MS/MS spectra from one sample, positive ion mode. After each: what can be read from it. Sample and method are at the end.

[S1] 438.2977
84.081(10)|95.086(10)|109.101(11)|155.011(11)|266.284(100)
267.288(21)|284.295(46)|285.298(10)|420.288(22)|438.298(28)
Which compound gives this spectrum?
C21H44NO6P, [M+H]+: LPE O-16:1 or an isomer (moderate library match). Retention time: 313 s.
Fragment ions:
438.298 C21H45NO6P+ (precursor)
420.288 C21H43NO5P+
284.295 C18H38NO+
266.284 C18H36N+
155.011 C3H8O5P+
95.086 C7H11+
84.081 C5H10N+

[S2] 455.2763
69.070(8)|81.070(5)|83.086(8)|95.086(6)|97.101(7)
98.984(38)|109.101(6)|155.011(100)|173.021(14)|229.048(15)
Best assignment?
Ion formula C21H44O8P+; adduct and structure open. Class: Glycerophospholipids. (p = 0.98). Retention time: 313 s.
Fragment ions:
229.048 C6H14O7P+
173.021 C3H10O6P+
155.011 C3H8O5P+
109.101 C8H13+
98.984 H4O4P+
97.101 C7H13+
95.086 C7H11+
83.086 C6H11+
81.070 C6H9+
69.070 C5H9+

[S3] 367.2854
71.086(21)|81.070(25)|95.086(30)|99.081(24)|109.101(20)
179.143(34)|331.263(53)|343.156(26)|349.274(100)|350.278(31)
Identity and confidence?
Ion C22H39O4+, likely [M+H]+ of C22H38O4; structure open. (p = 0.90). Retention time: 314 s.
Fragment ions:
349.274 C22H37O3+
331.263 C22H35O2+
179.143 C12H19O+
109.101 C8H13+
99.081 C6H11O+
95.086 C7H11+
81.070 C6H9+
71.086 C5H11+

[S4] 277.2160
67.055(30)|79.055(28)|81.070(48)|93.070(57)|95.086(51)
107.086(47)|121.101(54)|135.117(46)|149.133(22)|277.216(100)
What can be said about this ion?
Ion formula C18H29O2+; adduct and structure open. (p = 1.00). Retention time: 315 s.
Fragment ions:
277.216 C18H29O2+ (precursor)
149.133 C11H17+
135.117 C10H15+
121.101 C9H13+
107.086 C8H11+
95.086 C7H11+
93.070 C7H9+
81.070 C6H9+
79.055 C6H7+
67.055 C5H7+

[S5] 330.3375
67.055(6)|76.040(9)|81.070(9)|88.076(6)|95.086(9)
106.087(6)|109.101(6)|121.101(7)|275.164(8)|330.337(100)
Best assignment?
Ion formula C20H44NO2+; adduct and structure open. (p = 0.99). Retention time: 315 s.
Fragment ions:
330.337 C20H44NO2+ (precursor)
121.101 C9H13+
109.101 C8H13+
95.086 C7H11+
81.070 C6H9+
67.055 C5H7+

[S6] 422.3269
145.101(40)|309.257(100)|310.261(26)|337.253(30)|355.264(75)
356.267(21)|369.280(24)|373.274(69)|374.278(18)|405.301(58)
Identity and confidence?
[M+NH4]+ of C25H40O4: methyl (3alpha)-3-hydroxy-12-oxocholan-24-oate, COC(=O)CCC(C)C1CCC2C3CCC4CC(O)CCC4(C)C3CC(=O)C12C, or an isomer much like it. Class: Steroids and steroid derivatives. (p = 0.91). Retention time: 315 s.
Chance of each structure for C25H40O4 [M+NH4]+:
methyl (3alpha)-3-hydroxy-12-oxocholan-24-oate, COC(=O)CCC(C)C1CCC2C3CCC4CC(O)CCC4(C)C3CC(=O)C12C: 0.36
COC1CCC2(C)C(CCC3C2CC(=O)C2(C)C(C(C)CCC(=O)O)CCC32)C1: 0.09
COC(=O)CCC(C)C1CCC2C3CCC4CCCCC4(C)C3C(O)C(=O)C12C: 0.03
not listed: 0.52
Fragment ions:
405.301 C25H41O4+
373.274 C24H37O3+
369.280 C25H37O2+
355.264 C24H35O2+
337.253 C24H33O+
309.257 C23H33+
145.101 C11H13+

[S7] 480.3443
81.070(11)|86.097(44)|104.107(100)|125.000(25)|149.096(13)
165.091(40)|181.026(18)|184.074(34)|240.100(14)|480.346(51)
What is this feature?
Ion C24H51NO6P+, likely [M+H]+ of C24H50NO6P; structure open. (p = 0.97). Retention time: 315 s.
Fragment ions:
480.346 C24H51NO6P+ (precursor)
240.100 C8H19NO5P+
184.074 C5H15NO4P+
181.026 C5H10O5P+
165.091 C10H13O2+
149.096 C10H13O+
125.000 C2H6O4P+
104.107 C5H14NO+
86.097 C5H12N+
81.070 C6H9+

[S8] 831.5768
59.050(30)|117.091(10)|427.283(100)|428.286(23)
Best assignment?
Unknown. Retention time: 315 s.

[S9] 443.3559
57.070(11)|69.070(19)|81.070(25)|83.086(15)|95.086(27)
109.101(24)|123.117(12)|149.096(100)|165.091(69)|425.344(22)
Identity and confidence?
Ion formula C29H47O3+; adduct and structure open. Class: Steroids and steroid derivatives. (p = 0.99). Retention time: 316 s.
Fragment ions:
425.344 C29H45O2+
165.091 C10H13O2+
149.096 C10H13O+
123.117 C9H15+
109.101 C8H13+
95.086 C7H11+
83.086 C6H11+
81.070 C6H9+
69.070 C5H9+
57.070 C4H9+

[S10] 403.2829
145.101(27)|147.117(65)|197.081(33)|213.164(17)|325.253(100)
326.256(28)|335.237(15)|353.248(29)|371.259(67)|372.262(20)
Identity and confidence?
Ion C25H39O4+, likely [M+H]+ of C25H38O4; structure open. (p = 0.97). Retention time: 317 s.
Chance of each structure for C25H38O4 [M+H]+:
COC(=O)CCC(C)C1CCC2C3CCC4CC(=O)CCC4(C)C3CC(=O)C12C: 0.27
COC(=O)CCC(C)C1CCC2C3CCC4CC5CCC4(C)C3(O5)C(=O)CC12C: 0.05
COC(=O)CCC(C)C1CCC2C3C(=O)CC4CCCCC4(C)C3C(=O)CC12C: 0.03
not listed: 0.65
Fragment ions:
371.259 C24H35O3+
353.248 C24H33O2+
335.237 C24H31O+
325.253 C23H33O+
213.164 C16H21+
197.081 C10H13O4+
147.117 C11H15+
145.101 C11H13+

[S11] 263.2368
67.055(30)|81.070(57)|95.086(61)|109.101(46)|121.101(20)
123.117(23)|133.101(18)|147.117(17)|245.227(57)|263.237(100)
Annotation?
Ion formula C18H31O+; adduct and structure open. (p = 1.00). Retention time: 317 s.
Fragment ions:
263.237 C18H31O+ (precursor)
245.227 C18H29+
147.117 C11H15+
133.101 C10H13+
123.117 C9H15+
121.101 C9H13+
109.101 C8H13+
95.086 C7H11+
81.070 C6H9+
67.055 C5H7+

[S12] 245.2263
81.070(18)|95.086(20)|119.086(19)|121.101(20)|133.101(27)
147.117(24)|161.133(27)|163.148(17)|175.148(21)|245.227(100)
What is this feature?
Ion formula C18H29+; adduct and structure open. (p = 1.00). Retention time: 317 s.
Fragment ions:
245.227 C18H29+ (precursor)
175.148 C13H19+
163.148 C12H19+
161.133 C12H17+
147.117 C11H15+
133.101 C10H13+
121.101 C9H13+
119.086 C9H11+
95.086 C7H11+
81.070 C6H9+

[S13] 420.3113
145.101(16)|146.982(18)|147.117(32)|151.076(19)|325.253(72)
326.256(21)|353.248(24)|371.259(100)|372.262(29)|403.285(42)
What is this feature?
Ion C25H42NO4+, likely [M+NH4]+ of C25H38O4; structure open. Class: Steroids and steroid derivatives. (p = 0.96). Retention time: 318 s.
Chance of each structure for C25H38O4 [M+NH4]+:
COC(=O)CCC(C)C1CCC2C3CCC4CC(=O)CCC4(C)C3CC(=O)C12C: 0.32
COC(=O)CCC(C)C1CCC2C3CCC4CC5CCC4(C)C3(O5)C(=O)CC12C: 0.05
COC(=O)CCC(C)C1CCC2C3C(=O)CC4CCCCC4(C)C3CC(=O)C12C: 0.04
COC(=O)CCC(C)C1CCC2C3C(=O)CC4CCCCC4(C)C3C(=O)CC12C: 0.03
5beta-Cholanic acid 3,7-dione methyl ester, COC(=O)CCC(C)C1CCC2C3C(=O)CC4CC(=O)CCC4(C)C3CCC12C: 0.03
not listed: 0.53
Fragment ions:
403.285 C25H39O4+
371.259 C24H35O3+
353.248 C24H33O2+
325.253 C23H33O+
151.076 C9H11O2+
147.117 C11H15+
145.101 C11H13+

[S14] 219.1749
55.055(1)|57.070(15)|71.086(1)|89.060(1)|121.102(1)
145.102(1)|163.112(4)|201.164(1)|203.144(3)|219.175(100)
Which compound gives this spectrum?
Ion formula C15H23O+; adduct and structure open. (p = 1.00). Retention time: 319 s.
Fragment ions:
219.175 C15H23O+ (precursor)
203.144 C14H19O+
201.164 C15H21+
163.112 C11H15O+
145.102 C11H13+
121.102 C9H13+
71.086 C5H11+
57.070 C4H9+
55.055 C4H7+

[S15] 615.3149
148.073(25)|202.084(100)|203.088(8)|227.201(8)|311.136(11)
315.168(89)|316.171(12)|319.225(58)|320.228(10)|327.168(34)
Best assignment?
Ion C33H44N4NaO6+, likely [M+Na]+ of C33H44N4O6; structure open. (p = 0.95). Retention time: 319 s.
Chance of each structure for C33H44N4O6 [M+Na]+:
C=CC1=C(C)C(Cc2[nH]c(CC3=C(CCC(=O)O)C(C)C(=CC4NC(=O)C(C)C4CC)N3)c(CCC(=O)O)c2C)NC1=O: 0.14
not listed: 0.86
Fragment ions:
227.201 C14H27O2+
202.084 C10H13NNaO2+
148.073 C7H11NNaO+

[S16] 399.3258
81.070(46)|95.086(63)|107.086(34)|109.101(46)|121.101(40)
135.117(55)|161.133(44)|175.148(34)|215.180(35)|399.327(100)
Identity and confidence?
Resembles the [M+H-H2O]+ spectrum of 24(S)-hydroxycholesterol (CC(C)C(O)CCC(C)C1CCC2C3CC=C4CC(O)CCC4(C)C3CCC12C, m/z 385.3465); the precursor differs by +O -H2. That gives C27H43O2+. Reads as CH2 oxidized to a carbonyl. The formula is firmer than the structure. Retention time: 320 s.
Fragment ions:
399.327 C27H43O2+ (precursor)
215.180 C16H23+
175.148 C13H19+
161.133 C12H17+
135.117 C10H15+
121.101 C9H13+
109.101 C8H13+
107.086 C8H11+
95.086 C7H11+
81.070 C6H9+

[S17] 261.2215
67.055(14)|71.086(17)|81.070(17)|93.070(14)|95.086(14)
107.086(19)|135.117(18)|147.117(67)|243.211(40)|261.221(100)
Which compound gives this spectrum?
Ion formula C18H29O+; adduct and structure open. (p = 1.00). Retention time: 320 s.
Fragment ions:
261.221 C18H29O+ (precursor)
243.211 C18H27+
147.117 C11H15+
135.117 C10H15+
107.086 C8H11+
95.086 C7H11+
93.070 C7H9+
81.070 C6H9+
71.086 C5H11+
67.055 C5H7+

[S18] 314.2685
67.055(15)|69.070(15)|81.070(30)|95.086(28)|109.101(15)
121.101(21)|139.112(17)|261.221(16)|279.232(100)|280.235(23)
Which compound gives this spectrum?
Ion formula C18H36NO3+; adduct and structure open. (p = 1.00). Retention time: 321 s.
Fragment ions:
279.232 C18H31O2+
261.221 C18H29O+
139.112 C9H15O+
121.101 C9H13+
109.101 C8H13+
95.086 C7H11+
81.070 C6H9+
69.070 C5H9+
67.055 C5H7+

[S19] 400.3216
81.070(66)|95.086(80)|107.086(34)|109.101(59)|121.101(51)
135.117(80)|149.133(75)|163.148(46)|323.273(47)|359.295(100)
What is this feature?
Ion formula C26H42NO2+; adduct and structure open. (p = 0.97). Retention time: 321 s.
Fragment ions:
359.295 C24H39O2+
323.273 C24H35+
163.148 C12H19+
149.133 C11H17+
135.117 C10H15+
121.101 C9H13+
109.101 C8H13+
107.086 C8H11+
95.086 C7H11+
81.070 C6H9+

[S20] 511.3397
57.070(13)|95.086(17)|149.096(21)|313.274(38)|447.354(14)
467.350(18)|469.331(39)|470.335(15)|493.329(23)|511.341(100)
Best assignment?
Ion C30H48NaO5+, likely [M+Na]+ of C30H48O5; structure open. (p = 0.95). Retention time: 322 s.
Fragment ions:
511.341 C30H48NaO5+ (precursor)
493.329 C30H46NaO4+
467.350 C29H48NaO3+
313.274 C19H37O3+
149.096 C10H13O+
95.086 C7H11+
57.070 C4H9+

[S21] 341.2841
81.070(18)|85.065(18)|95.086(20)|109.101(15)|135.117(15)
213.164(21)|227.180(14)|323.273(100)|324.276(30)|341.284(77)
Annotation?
Ion formula C24H37O+; adduct and structure open. Class: Steroids and steroid derivatives. (p = 1.00). Retention time: 322 s.
Fragment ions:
341.284 C24H37O+ (precursor)
323.273 C24H35+
227.180 C17H23+
213.164 C16H21+
135.117 C10H15+
109.101 C8H13+
95.086 C7H11+
85.065 C5H9O+
81.070 C6H9+

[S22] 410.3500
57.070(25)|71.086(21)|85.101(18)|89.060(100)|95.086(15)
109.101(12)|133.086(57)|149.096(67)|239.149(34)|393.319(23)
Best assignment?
Ion C21H48NO6+, likely [M+NH4]+ of C21H44O6; structure open. (p = 0.98). Retention time: 323 s.
Chance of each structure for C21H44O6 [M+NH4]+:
2-[2-[2-[2-(2-undecoxyethoxy)ethoxy]ethoxy]ethoxy]ethanol, CCCCCCCCCCCOCCOCCOCCOCCOCCO: 0.48
CCCCCCC(C)CCCOCCOCCOCCOCCOCCO: 0.03
not listed: 0.49
Fragment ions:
393.319 C21H45O6+
239.149 C10H23O6+
149.096 C10H13O+
109.101 C8H13+
95.086 C7H11+
85.101 C6H13+
71.086 C5H11+
57.070 C4H9+

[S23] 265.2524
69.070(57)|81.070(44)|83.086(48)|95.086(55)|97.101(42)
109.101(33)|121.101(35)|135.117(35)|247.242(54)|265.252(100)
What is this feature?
Ion formula C18H33O+; adduct and structure open. (p = 1.00). Retention time: 323 s.
Fragment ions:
265.252 C18H33O+ (precursor)
247.242 C18H31+
135.117 C10H15+
121.101 C9H13+
109.101 C8H13+
97.101 C7H13+
95.086 C7H11+
83.086 C6H11+
81.070 C6H9+
69.070 C5H9+

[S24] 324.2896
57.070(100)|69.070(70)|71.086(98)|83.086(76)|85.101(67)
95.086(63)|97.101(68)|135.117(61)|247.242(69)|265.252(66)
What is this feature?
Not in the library, but it fragments like FA 18:1 amide offset by +42.0106 = +C2H2O. Likely C20H37NO2, observed as [M+H]+. Likely change: an acetyl group added. The link is tentative. Retention time: 324 s.
Fragment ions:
265.252 C18H33O+
247.242 C18H31+
135.117 C10H15+
97.101 C7H13+
95.086 C7H11+
85.101 C6H13+
83.086 C6H11+
71.086 C5H11+
69.070 C5H9+
57.070 C4H9+

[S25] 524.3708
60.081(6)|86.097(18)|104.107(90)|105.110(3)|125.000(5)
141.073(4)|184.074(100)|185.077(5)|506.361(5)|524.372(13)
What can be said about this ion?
[M+H]+ of LPC 18:0, C26H54NO7P (rule-based lipid annotation). Retention time: 326 s.
Fragment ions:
524.372 C26H55NO7P+ (precursor)
506.361 C26H53NO6P+
184.074 C5H15NO4P+
125.000 C2H6O4P+
104.107 C5H14NO+
86.097 C5H12N+
60.081 C3H10N+

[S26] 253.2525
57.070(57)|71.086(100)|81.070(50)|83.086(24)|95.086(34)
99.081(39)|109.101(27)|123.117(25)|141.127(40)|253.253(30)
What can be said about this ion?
Ion formula C17H33O+; adduct and structure open. (p = 1.00). Retention time: 326 s.
Fragment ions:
253.253 C17H33O+ (precursor)
141.127 C9H17O+
123.117 C9H15+
109.101 C8H13+
99.081 C6H11O+
95.086 C7H11+
83.086 C6H11+
81.070 C6H9+
71.086 C5H11+
57.070 C4H9+

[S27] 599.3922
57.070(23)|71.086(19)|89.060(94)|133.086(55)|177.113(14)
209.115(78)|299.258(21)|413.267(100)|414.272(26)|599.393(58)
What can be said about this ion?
Ion C34H56NaO7+, likely [M+Na]+ of C34H56O7; structure open. (p = 0.93). Retention time: 327 s.
Fragment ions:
599.393 C34H56NaO7+ (precursor)
299.258 C18H35O3+
209.115 C10H18NaO3+
71.086 C5H11+
57.070 C4H9+

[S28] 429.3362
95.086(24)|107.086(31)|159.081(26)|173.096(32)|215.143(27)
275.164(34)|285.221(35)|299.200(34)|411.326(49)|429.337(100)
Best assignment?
Ion formula C28H45O3+; adduct and structure open. (p = 1.00). Retention time: 328 s.
Fragment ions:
429.337 C28H45O3+ (precursor)
411.326 C28H43O2+
299.200 C20H27O2+
285.221 C20H29O+
275.164 C17H23O3+
215.143 C15H19O+
173.096 C12H13O+
159.081 C11H11O+
107.086 C8H11+
95.086 C7H11+

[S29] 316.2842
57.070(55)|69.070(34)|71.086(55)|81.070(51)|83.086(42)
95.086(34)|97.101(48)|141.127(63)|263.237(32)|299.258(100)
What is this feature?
Ion formula C18H38NO3+; adduct and structure open. (p = 1.00). Retention time: 328 s.
Fragment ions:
299.258 C18H35O3+
263.237 C18H31O+
141.127 C9H17O+
97.101 C7H13+
95.086 C7H11+
83.086 C6H11+
81.070 C6H9+
71.086 C5H11+
69.070 C5H9+
57.070 C4H9+

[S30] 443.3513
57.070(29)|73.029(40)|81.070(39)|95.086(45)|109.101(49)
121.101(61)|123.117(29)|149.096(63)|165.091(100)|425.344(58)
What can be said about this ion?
Formula only (level 4): ion C29H47O3+; adduct uncertain. Retention time: 329 s.
Fragment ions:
425.344 C29H45O2+
165.091 C10H13O2+
149.096 C10H13O+
123.117 C9H15+
121.101 C9H13+
109.101 C8H13+
95.086 C7H11+
81.070 C6H9+
73.029 C3H5O2+
57.070 C4H9+

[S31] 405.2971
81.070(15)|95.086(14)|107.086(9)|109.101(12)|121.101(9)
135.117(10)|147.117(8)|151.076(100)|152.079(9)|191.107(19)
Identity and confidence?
Ion formula C25H41O4+; adduct and structure open. (p = 0.99). Retention time: 332 s.
Fragment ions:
191.107 C12H15O2+
151.076 C9H11O2+
147.117 C11H15+
135.117 C10H15+
121.101 C9H13+
109.101 C8H13+
107.086 C8H11+
95.086 C7H11+
81.070 C6H9+

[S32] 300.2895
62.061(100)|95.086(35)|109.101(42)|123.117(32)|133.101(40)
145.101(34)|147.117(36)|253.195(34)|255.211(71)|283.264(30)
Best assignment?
Lipid: NAE 16:0 (C18H37NO2, [M+H]+). Branching and the place of the chain on the backbone are not determined. Retention time: 333 s.
Fragment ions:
283.264 C18H35O2+
147.117 C11H15+
133.101 C10H13+
123.117 C9H15+
109.101 C8H13+
95.086 C7H11+
62.061 C2H8NO+

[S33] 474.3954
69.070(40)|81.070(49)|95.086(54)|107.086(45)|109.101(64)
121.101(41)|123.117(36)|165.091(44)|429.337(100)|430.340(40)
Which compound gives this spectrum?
Ion C30H52NO3+, likely [M+NH4]+ of C30H48O3; structure open. (p = 1.00). Retention time: 334 s.
Chance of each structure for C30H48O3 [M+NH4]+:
Bryonolic acid, CC1(C(=O)O)CCC2(C)CCC3(C)C4=C(CCC3(C)C2C1)C1(C)CCC(O)C(C)(C)C1CC4: 0.19
Trametenolic acid, CC(C)=CCCC(C(=O)O)C1CCC2(C)C3=C(CCC12C)C1(C)CCC(O)C(C)(C)C1CC3: 0.08
not listed: 0.73
Fragment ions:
429.337 C28H45O3+
165.091 C10H13O2+
123.117 C9H15+
121.101 C9H13+
109.101 C8H13+
107.086 C8H11+
95.086 C7H11+
81.070 C6H9+
69.070 C5H9+

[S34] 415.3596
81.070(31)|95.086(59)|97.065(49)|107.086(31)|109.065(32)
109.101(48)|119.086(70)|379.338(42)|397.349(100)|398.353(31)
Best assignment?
Ion formula C28H47O2+; adduct and structure open. (p = 1.00). Retention time: 335 s.
Fragment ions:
397.349 C28H45O+
379.338 C28H43+
119.086 C9H11+
109.101 C8H13+
109.065 C7H9O+
107.086 C8H11+
97.065 C6H9O+
95.086 C7H11+
81.070 C6H9+

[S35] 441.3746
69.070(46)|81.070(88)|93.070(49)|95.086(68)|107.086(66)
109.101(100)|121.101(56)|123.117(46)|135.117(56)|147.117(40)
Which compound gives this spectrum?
Ion formula C30H49O2+; adduct and structure open. (p = 1.00). Retention time: 336 s.
Fragment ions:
147.117 C11H15+
135.117 C10H15+
123.117 C9H15+
121.101 C9H13+
109.101 C8H13+
107.086 C8H11+
95.086 C7H11+
93.070 C7H9+
81.070 C6H9+
69.070 C5H9+

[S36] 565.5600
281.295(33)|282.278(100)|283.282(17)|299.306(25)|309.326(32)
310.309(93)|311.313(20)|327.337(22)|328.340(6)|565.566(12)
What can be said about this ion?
Not annotated. Retention time: 337 s.

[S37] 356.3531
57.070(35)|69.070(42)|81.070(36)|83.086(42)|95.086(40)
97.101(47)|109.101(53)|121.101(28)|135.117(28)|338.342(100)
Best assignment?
Ion formula C22H46NO2+; adduct and structure open. (p = 1.00). Retention time: 338 s.
Fragment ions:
338.342 C22H44NO+
135.117 C10H15+
121.101 C9H13+
109.101 C8H13+
97.101 C7H13+
95.086 C7H11+
83.086 C6H11+
81.070 C6H9+
69.070 C5H9+
57.070 C4H9+

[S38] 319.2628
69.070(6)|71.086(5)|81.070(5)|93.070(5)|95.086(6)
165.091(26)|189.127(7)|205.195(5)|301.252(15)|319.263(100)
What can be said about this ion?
Ion formula C21H35O2+; adduct and structure open. (p = 0.95). Retention time: 340 s.
Fragment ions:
319.263 C21H35O2+ (precursor)
301.252 C21H33O+
205.195 C15H25+
189.127 C13H17O+
165.091 C10H13O2+
95.086 C7H11+
93.070 C7H9+
81.070 C6H9+
71.086 C5H11+
69.070 C5H9+

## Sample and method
Sample origin: Rattus norvegicus
Instrument: Q Exactive
Run details: material: feces
Dataset: ONR RatStudy
